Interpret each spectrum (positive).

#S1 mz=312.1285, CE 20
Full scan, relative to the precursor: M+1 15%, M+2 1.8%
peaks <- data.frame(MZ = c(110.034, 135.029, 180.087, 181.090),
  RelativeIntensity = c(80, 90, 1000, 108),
  ann = c("C4H4N3O+", NA, "C7H10N5O+ (piece *n1cnc2c(=O)nc(N(C)C)[nH]c21)", NA))
-> Putatively N2,N2-Dimethylguanosine (C12H17N5O5, [M+H]+): CN(C)c1nc(=O)c2ncn(C3OC(CO)C(O)C3O)c2[nH]1. Retention time: 5.4 min.

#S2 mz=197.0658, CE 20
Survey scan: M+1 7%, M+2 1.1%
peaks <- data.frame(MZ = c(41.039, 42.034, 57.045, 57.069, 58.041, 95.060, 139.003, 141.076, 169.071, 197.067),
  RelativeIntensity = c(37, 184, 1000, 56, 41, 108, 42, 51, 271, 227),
  ann = c(NA, "C2H4N+", "C2H5N2+", "C4H9+", NA, "C5H7N2+", NA, NA, "C6H9N4O2+", "C7H9N4O3+ (precursor)"))
-> Ion formula C7H9N4O3+; adduct and structure open. Confidence 1.00. Retention time: 5.4 min.

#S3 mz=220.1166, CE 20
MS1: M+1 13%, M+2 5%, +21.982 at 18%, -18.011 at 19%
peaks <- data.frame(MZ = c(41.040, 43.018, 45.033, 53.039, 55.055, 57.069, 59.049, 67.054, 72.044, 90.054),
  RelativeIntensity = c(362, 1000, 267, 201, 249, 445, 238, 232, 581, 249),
  ann = c(NA, "C2H3O+", "C2H5O+", "C4H5+", "C4H7+", "C4H9+", "C3H7O+", "C5H7+", "C3H6NO+", "C3H8NO2+"))
-> Ion C9H18NO5+, likely [M+H]+ of C9H17NO5; structure open. Confidence 0.96. Retention time: 5.4 min.
Possible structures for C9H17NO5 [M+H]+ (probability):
pantothenic acid, CC(C)(CO)C(O)C(=O)NCCC(=O)O 0.22
something else 0.78

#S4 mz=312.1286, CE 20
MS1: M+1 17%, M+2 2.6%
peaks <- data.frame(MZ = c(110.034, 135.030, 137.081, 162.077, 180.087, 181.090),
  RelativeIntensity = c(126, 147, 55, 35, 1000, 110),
  ann = c("C4H4N3O+", "C5H3N4O+", "C6H9N4+", "C7H8N5+", "C7H10N5O+ (piece *n1cnc2c(=O)nc(N(C)C)[nH]c21)", NA))
-> [M+H]+ of N2,N2-Dimethylguanosine (C12H17N5O5); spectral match. CN(C)c1nc(=O)c2ncn(C3OC(CO)C(O)C3O)c2[nH]1. Retention time: 5.5 min.

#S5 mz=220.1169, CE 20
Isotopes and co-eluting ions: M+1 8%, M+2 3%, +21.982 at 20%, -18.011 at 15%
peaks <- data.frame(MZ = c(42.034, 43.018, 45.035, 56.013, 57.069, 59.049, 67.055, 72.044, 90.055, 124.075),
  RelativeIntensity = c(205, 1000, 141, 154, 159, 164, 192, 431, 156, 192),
  ann = c("C2H4N+", "C2H3O+", NA, "C2H2NO+", "C4H9+", "C3H7O+", "C5H7+", "C3H6NO+", "C3H8NO2+", "C7H10NO+"))
-> Ion C9H18NO5+, likely [M+H]+ of C9H17NO5; structure open. Confidence 0.95. Retention time: 5.5 min.
Possible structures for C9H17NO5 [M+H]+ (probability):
pantothenic acid, CC(C)(CO)C(O)C(=O)NCCC(=O)O 0.22
something else 0.78

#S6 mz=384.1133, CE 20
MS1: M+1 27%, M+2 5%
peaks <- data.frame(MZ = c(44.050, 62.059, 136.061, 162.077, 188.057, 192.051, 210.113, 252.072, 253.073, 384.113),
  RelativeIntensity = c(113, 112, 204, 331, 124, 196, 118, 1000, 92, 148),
  ann = c(NA, NA, "C5H6N5+", "C7H8N5+", "C8H6N5O+", "C7H6N5O2+", NA, "C9H10N5O4+", NA, "C14H18N5O8+ (precursor)"))
-> Formula C14H17N5O8, ion [M+H]+. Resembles S-N6-succinyladenosine (O=C(O)CC(Nc1ncnc2c1ncn2C1OC(CO)C(O)C1O)C(=O)O) but not peak for peak; possibly an isomer. Retention time: 5.5 min.

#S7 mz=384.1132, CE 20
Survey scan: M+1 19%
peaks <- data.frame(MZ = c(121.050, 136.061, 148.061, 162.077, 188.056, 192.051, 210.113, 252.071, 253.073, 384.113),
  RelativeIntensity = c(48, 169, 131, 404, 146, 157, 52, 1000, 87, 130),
  ann = c("C5H5N4+", "C5H6N5+ protonated adenine", "C6H6N5+", "C7H8N5+", "C8H6N5O+", "C7H6N5O2+", NA, "C9H10N5O4+ (piece *n1cnc2c(NC(CC(=O)O)C(=O)O)ncnc21)", NA, "C14H18N5O8+ (precursor)"))
-> Neutral formula C14H17N5O8 ([M+H]+); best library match S-N6-succinyladenosine, SMILES C1(n2cnc3c(NC(CC(=O)O)C(=O)O)ncnc32)OC(CO)C(O)C1O. Retention time: 5.5 min.

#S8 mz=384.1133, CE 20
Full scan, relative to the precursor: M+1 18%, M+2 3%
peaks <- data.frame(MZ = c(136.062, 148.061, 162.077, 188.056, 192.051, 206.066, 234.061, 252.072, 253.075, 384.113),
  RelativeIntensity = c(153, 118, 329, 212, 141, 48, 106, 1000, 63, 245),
  ann = c("C5H6N5+ protonated adenine", NA, "C7H8N5+", NA, "C7H6N5O2+", NA, NA, "C9H10N5O4+ (piece *n1cnc2c(NC(CC(=O)O)C(=O)O)ncnc21)", NA, "C14H18N5O8+ (precursor)"))
-> Neutral formula C14H17N5O8 ([M+H]+); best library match S-N6-succinyladenosine, SMILES O=C(O)CC(Nc1ncnc2c1ncn2C1OC(CO)C(O)C1O)C(=O)O. Retention time: 5.5 min.

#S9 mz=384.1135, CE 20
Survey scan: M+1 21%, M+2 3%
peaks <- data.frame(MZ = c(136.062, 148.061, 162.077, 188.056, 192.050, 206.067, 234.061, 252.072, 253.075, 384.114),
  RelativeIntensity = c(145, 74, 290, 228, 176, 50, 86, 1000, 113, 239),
  ann = c("C5H6N5+ protonated adenine", NA, "C7H8N5+", "C8H6N5O+", NA, "C8H8N5O2+", "C9H8N5O3+", "C9H10N5O4+ (piece *n1cnc2c(NC(CC(=O)O)C(=O)O)ncnc21)", NA, "C14H18N5O8+ (precursor)"))
-> Neutral formula C14H17N5O8 ([M+H]+); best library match S-N6-succinyladenosine, SMILES O=C(O)CC(Nc1ncnc2c1ncn2C1OC(CO)C(O)C1O)C(=O)O. Retention time: 5.5 min.

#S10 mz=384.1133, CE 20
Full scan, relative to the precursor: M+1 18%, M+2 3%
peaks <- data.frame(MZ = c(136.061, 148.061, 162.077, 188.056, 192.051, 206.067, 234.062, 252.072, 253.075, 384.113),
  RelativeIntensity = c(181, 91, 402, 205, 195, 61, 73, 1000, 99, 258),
  ann = c("C5H6N5+ protonated adenine", "C6H6N5+", "C7H8N5+", "C8H6N5O+", "C7H6N5O2+", "C8H8N5O2+", "C9H8N5O3+", "C9H10N5O4+ (piece *n1cnc2c(NC(CC(=O)O)C(=O)O)ncnc21)", NA, "C14H18N5O8+ (precursor)"))
-> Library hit: S-N6-succinyladenosine; C14H17N5O8; [M+H]+; O=C(O)CC(Nc1ncnc2c1ncn2C1OC(CO)C(O)C1O)C(=O)O. Retention time: 5.5 min.

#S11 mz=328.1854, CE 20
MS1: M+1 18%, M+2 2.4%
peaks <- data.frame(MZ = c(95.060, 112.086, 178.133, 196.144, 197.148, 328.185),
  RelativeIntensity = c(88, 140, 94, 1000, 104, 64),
  ann = c("C5H7N2+", "C5H10N3+", "C10H16N3+", "C10H18N3O+", NA, "C15H26N3O5+ (precursor)"))
-> Ion C15H26N3O5+, likely [M+H]+ of C15H25N3O5; structure open. Confidence 0.82. Retention time: 5.5 min.

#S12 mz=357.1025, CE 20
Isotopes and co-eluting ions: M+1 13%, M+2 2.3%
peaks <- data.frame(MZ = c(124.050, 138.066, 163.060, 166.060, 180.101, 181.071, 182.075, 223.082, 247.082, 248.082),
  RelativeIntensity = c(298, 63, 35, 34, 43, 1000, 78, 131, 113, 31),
  ann = c("C5H6N3O+", "C6H8N3O+", NA, NA, "C10H14NO2+", "C7H9N4O2+", NA, "C9H11N4O3+", "C11H11N4O3+", NA))
-> Ion C13H17N4O8+, likely [M+H]+ of C13H16N4O8; structure open. Confidence 0.80. Retention time: 5.5 min.

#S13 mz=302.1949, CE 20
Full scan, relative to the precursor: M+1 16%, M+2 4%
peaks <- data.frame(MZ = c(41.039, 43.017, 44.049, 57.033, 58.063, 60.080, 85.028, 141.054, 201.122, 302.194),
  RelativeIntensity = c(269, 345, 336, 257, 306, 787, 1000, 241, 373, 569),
  ann = c("C3H5+", "C2H3O+", "C2H6N+", "C3H5O+", NA, "C3H10N+", "C4H5O2+", "C7H9O3+", NA, "C15H28NO5+ (precursor)"))
-> acylcarnitine; CAR 8:1;O; C15H27NO5; [M+H]+. Retention time: 5.5 min.

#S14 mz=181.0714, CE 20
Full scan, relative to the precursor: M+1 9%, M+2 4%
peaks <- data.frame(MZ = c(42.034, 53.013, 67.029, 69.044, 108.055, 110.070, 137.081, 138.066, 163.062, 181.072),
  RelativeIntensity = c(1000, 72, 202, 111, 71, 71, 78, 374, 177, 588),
  ann = c("C2H4N+", "C2HN2+", "C3H3N2+", "C3H5N2+", "C5H6N3+", "C5H8N3+", "C6H9N4+", "C6H8N3O+", "C7H7N4O+", "C7H9N4O2+ (precursor)"))
-> Ion formula C7H9N4O2+; adduct and structure open. Likely class: Imidazopyrimidines. Confidence 1.00. Retention time: 5.5 min.

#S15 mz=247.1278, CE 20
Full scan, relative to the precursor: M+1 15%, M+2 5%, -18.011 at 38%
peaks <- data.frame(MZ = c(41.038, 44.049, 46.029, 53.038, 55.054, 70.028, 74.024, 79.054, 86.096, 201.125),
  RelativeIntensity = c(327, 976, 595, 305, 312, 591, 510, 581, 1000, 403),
  ann = c("C3H5+", "C2H6N+", "CH4NO+", "C4H5+", "C4H7+", "C3H4NO+", "C2H4NO2+", "C6H7+", "C5H12N+", NA))
-> Best ion formula, uncertain: C10H19N2O5+. Confidence 0.63. Retention time: 5.5 min.

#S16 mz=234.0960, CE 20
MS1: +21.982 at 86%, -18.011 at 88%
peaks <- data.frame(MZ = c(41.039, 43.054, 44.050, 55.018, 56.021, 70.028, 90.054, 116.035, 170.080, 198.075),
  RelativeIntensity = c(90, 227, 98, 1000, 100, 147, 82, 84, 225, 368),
  ann = c("C3H5+", "C3H7+", "C2H6N+", "C3H3O+", NA, "C3H4NO+", "C3H8NO2+", NA, "C8H12NO3+", "C9H12NO4+"))
-> Ion C9H16NO6+, likely [M+H]+ of C9H15NO6; structure open. Confidence 0.95. Retention time: 5.5 min.

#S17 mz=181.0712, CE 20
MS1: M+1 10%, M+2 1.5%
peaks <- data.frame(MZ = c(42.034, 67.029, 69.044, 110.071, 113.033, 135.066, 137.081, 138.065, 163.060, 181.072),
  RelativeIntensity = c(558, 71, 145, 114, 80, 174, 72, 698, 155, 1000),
  ann = c("C2H4N+", "C3H3N2+", "C3H5N2+", "C5H8N3+", "C4H5N2O2+", "C6H7N4+", "C6H9N4+", "C6H8N3O+", "C7H7N4O+", "C7H9N4O2+ (precursor)"))
-> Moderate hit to Theobromine, Cn1cnc2c1c(=O)[nH]c(=O)n2C; C7H8N4O2 as [M+H]+. The formula is firmer than the structure. Co-elutes with S12, which gives this ion as a fragment: possibly formed in the source. Retention time: 5.5 min.

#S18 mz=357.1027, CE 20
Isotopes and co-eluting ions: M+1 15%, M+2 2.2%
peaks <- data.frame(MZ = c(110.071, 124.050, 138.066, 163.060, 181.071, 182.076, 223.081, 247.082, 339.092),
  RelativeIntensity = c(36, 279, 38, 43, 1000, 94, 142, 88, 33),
  ann = c(NA, "C5H6N3O+", NA, "C7H7N4O+", "C7H9N4O2+", NA, NA, "C11H11N4O3+", NA))
-> Ion C13H17N4O8+, likely [M+H]+ of C13H16N4O8; structure open. Confidence 0.79. Retention time: 5.5 min.

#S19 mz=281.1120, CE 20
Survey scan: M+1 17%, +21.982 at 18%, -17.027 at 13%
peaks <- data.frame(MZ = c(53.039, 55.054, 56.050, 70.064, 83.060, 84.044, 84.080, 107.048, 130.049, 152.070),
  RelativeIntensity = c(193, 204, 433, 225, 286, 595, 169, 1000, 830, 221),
  ann = c("C4H5+", "C4H7+", "C3H6N+", "C4H8N+", "C4H7N2+", "C4H6NO+", "C5H10N+", "C7H7O+", "C5H8NO3+", "C8H10NO2+"))
-> Ion C13H17N2O5+, likely [M+H]+ of C13H16N2O5; structure open. Confidence 0.99. Retention time: 5.6 min.
Possible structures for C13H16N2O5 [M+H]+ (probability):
3-hydroxyphenylacetoylglutamine, NC(=O)CCC(NC(=O)Cc1cccc(O)c1)C(=O)O 0.15
NC(=O)CCC(NC(=O)Cc1ccc(O)cc1)C(=O)O (in silico) 0.12
something else 0.73

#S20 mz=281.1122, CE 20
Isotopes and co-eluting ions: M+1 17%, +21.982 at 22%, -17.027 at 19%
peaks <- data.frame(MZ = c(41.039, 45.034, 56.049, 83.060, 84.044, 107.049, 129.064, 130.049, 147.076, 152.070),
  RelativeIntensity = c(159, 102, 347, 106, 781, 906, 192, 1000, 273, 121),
  ann = c(NA, NA, "C3H6N+", "C4H7N2+", "C4H6NO+", "C7H7O+", "C5H9N2O2+", "C5H8NO3+", NA, "C8H10NO2+"))
-> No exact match. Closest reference: Phenylacetylglutamine, NC(=O)CCC(NC(=O)Cc1ccccc1)C(=O)O ([M+H]+ 265.1183), shifted by +15.9949 (+O). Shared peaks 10, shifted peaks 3. Ion C13H17N2O5+, neutral C13H16N2O5. The link is tentative. Retention time: 5.6 min.

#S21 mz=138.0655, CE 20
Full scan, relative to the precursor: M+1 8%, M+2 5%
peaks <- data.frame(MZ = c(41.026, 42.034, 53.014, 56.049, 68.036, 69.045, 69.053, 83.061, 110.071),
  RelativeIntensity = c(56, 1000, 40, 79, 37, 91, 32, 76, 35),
  ann = c(NA, "C2H4N+", "C2HN2+", "C3H6N+", NA, "C3H5N2+", NA, NA, NA))
-> Ion formula C6H8N3O+; adduct and structure open. Confidence 1.00. Possibly an in-source product of S17. Retention time: 5.6 min.

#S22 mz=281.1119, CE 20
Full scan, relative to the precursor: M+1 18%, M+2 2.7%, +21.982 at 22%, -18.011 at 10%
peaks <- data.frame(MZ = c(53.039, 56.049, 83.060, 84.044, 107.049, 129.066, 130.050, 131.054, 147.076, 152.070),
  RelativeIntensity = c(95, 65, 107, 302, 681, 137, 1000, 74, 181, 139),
  ann = c(NA, NA, "C4H7N2+", "C4H6NO+", "C7H7O+", "C5H9N2O2+", "C5H8NO3+", NA, "C5H11N2O3+", "C8H10NO2+"))
-> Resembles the [M+H]+ spectrum of a known compound (NC(=O)CCC(NC(=O)CCc1ccccc1)C(=O)O, m/z 279.1339); the precursor differs by +O -CH2. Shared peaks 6, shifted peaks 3. So [M+H]+ of C13H16N2O5. The formula is firmer than the structure. Retention time: 5.6 min.

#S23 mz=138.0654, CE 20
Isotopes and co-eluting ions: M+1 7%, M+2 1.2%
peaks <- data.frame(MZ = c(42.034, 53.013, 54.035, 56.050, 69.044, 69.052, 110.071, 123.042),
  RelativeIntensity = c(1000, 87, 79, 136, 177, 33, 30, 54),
  ann = c("C2H4N+", "C2HN2+", NA, "C3H6N+", "C3H5N2+", NA, NA, NA))
-> Ion C6H8N3O+, likely [M+H]+ of C6H7N3O; structure open. Confidence 0.94. Retention time: 5.6 min.

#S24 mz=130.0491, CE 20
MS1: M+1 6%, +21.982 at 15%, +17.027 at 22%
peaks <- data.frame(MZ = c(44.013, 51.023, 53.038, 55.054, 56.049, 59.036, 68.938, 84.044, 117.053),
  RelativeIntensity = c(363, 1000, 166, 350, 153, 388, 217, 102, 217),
  ann = c("CH2NO+", "C4H3+", "C4H5+", "C4H7+", "C3H6N+", NA, NA, "C4H6NO+", NA))
-> Ion formula C5H8NO3+; adduct and structure open. Confidence 0.94. Retention time: 5.6 min.

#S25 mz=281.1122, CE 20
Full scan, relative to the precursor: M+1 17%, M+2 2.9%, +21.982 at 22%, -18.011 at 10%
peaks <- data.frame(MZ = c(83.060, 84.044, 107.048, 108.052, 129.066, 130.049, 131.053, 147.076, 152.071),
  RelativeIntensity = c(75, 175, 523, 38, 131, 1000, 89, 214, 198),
  ann = c("C4H7N2+", "C4H6NO+", "C7H7O+", NA, "C5H9N2O2+", "C5H8NO3+", NA, "C5H11N2O3+", "C8H10NO2+"))
-> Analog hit: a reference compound | NC(=O)CCC(NC(=O)CCc1ccccc1)C(=O)O | [M+H]+ | delta +1.9793 | +O -CH2. (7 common, 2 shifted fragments) That gives C13H16N2O5 ([M+H]+). Retention time: 5.6 min.

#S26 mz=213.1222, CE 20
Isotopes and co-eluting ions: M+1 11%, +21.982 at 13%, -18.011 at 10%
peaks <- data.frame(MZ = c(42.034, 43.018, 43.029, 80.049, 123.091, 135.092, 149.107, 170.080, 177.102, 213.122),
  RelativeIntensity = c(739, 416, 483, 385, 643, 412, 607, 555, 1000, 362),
  ann = c("C2H4N+", "C2H3O+", NA, "C5H6N+", "C7H11N2+", "C8H11N2+", "C9H13N2+", "C8H12NO3+", "C10H13N2O+", "C10H17N2O3+ (precursor)"))
-> Best ion formula, uncertain: C10H17N2O3+. Confidence 0.81. Retention time: 5.6 min.

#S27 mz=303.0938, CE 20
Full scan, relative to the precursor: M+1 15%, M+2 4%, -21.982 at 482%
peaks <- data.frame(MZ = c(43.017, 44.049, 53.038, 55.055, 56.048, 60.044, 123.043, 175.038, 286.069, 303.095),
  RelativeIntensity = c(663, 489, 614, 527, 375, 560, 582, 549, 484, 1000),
  ann = c("C2H3O+", "C2H6N+", "C4H5+", NA, NA, "C2H6NO+", "C7H7O2+", "C10H7O3+", NA, "C13H16N2NaO5+ (precursor)"))
-> Ion C13H16N2NaO5+, likely [M+Na]+ of C13H16N2O5; structure open. Likely class: Carboxylic acids and derivatives. Another ion of the same compound would help confirm this. Confidence 0.93. Retention time: 5.6 min.

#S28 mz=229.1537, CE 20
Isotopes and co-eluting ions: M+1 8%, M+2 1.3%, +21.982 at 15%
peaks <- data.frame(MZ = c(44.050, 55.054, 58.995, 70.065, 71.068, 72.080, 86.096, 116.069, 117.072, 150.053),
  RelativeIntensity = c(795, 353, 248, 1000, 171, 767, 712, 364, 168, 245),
  ann = c("C2H6N+", "C4H7+", NA, "C4H8N+", NA, "C4H10N+", "C5H12N+", "C5H10NO2+", NA, NA))
-> Ion C11H21N2O3+, likely [M+H]+ of C11H20N2O3; structure open. Likely class: Carboxylic acids and derivatives. Confidence 0.93. Retention time: 5.6 min.

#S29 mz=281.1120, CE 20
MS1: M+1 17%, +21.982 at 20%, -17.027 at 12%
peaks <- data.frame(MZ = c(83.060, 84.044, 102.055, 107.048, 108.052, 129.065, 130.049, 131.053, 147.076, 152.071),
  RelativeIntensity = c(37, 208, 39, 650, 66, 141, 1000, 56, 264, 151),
  ann = c("C4H7N2+", "C4H6NO+", "C4H8NO2+", "C7H7O+", NA, "C5H9N2O2+", "C5H8NO3+", NA, "C5H11N2O3+", "C8H10NO2+"))
-> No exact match. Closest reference: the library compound, NC(=O)CCC(NC(=O)CCc1ccccc1)C(=O)O ([M+H]+ 279.1339), shifted by +1.9793 (+O -CH2). 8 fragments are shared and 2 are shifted. That gives C13H16N2O5 ([M+H]+). The scaffold is a hypothesis. Retention time: 5.6 min.

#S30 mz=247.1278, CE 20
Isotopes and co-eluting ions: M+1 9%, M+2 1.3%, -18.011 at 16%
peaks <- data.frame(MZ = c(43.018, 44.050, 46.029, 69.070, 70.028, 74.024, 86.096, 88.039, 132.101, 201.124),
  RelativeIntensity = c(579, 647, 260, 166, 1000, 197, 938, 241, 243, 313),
  ann = c("C2H3O+", "C2H6N+", "CH4NO+", "C5H9+", "C3H4NO+", "C2H4NO2+", "C5H12N+", "C3H6NO2+", "C6H14NO2+", NA))
-> Ion formula C10H19N2O5+; adduct and structure open. Confidence 1.00. Retention time: 5.6 min.

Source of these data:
Species: Homo sapiens
Mass spectrometer: Bruker TIMS tof MS
This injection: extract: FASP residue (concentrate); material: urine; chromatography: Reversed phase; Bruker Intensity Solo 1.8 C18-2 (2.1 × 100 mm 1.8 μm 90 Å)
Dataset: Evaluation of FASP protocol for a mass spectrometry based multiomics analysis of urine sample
